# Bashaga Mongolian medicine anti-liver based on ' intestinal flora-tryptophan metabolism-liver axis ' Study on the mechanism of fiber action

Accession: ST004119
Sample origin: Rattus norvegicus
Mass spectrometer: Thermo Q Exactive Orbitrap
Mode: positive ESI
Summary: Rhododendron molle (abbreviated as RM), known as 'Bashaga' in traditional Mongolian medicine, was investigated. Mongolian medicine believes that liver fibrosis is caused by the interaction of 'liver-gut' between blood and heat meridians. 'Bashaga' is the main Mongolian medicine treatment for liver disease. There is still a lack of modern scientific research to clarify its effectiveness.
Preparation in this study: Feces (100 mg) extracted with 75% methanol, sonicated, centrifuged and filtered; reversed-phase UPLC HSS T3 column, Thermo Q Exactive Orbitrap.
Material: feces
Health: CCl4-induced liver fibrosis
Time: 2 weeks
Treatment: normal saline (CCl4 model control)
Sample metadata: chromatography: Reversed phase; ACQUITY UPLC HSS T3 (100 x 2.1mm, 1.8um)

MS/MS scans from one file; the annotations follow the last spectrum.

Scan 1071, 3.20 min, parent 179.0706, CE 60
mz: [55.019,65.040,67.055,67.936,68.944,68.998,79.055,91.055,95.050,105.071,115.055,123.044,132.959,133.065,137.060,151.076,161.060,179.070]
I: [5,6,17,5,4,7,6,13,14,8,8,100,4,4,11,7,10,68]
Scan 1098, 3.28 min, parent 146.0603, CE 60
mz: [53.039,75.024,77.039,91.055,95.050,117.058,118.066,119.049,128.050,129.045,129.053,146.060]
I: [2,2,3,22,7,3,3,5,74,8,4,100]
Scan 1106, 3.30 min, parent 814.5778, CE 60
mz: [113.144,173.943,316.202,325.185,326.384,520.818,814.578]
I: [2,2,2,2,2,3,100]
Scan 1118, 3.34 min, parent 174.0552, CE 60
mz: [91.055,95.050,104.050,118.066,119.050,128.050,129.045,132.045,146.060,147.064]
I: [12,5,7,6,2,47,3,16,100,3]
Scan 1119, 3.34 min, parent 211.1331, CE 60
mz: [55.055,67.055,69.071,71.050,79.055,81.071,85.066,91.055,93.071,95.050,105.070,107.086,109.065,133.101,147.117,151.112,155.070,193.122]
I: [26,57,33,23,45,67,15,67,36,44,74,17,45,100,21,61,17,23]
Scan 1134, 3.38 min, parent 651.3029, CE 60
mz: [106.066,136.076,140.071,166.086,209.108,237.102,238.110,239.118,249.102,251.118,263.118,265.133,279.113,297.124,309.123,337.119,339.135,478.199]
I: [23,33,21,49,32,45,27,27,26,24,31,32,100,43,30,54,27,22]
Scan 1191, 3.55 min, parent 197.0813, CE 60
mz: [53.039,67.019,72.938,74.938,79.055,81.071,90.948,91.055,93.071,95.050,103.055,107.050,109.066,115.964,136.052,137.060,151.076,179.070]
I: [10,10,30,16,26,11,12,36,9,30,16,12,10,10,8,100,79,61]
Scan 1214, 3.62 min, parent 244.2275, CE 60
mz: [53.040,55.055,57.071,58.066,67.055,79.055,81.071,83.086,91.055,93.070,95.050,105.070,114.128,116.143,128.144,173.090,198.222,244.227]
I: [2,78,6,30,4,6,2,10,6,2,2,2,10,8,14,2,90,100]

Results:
1071 (179.0706): Likely formula C10H10O3 ([M+H]+, ion C10H11O3+).
1098 (146.0603): The ion is C9H8NO+. Class: Isoquinolines and derivatives. May be an in-source fragment. Co-elutes with 1118, which gives this ion as a fragment: possibly formed in the source.
1106 (814.5778): Unknown.
1118 (174.0552): The ion is C10H8NO2+.
Chance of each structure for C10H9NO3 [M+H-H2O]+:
  (2-oxo-2,3-dihydro-1H-indol-3-yl)acetic acid, O=C(O)CC1C(O)=Nc2ccccc21, p=30%
  other, p=70%
1119 (211.1331): Likely formula C12H18O3 ([M+H]+, ion C12H19O3+).
1134 (651.3029): Fragment formulas: 337.119 C12H14FN8O3+, 265.133 C10H14FN8+, 238.110 C13H12N5+. Best formula C33H37F3N8O3 as [M+H]+; not identified further.
1191 (197.0813): Peaks explained: 151.076 C9H11O2+, 137.060 C8H9O2+. Likely formula C10H12O4 ([M+H]+, ion C10H13O4+). Estimated probability 0.94.
Chance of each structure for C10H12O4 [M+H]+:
  3-(3-hydroxy-5-methoxyphenyl)propanoic acid, COc1cc(O)cc(CCC(=O)O)c1, p=26%
  Xanthoxylin, COc1cc(O)c(C(C)=O)c(OC)c1, p=3%
  other, p=71%
1214 (244.2275): Likely formula C14H29NO2 ([M+H]+, ion C14H30NO2+). Class: Carboxylic acids and derivatives.
Chance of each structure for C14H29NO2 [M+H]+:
  2-Amino-tetradecanoic acid, CCCCCCCCCCCCC(N)C(=O)O, p=8%
  2-(dimethylamino)-2-pentylheptanoic acid, CCCCCC(CCCCC)(C(=O)O)N(C)C, p=4%
  other, p=88%
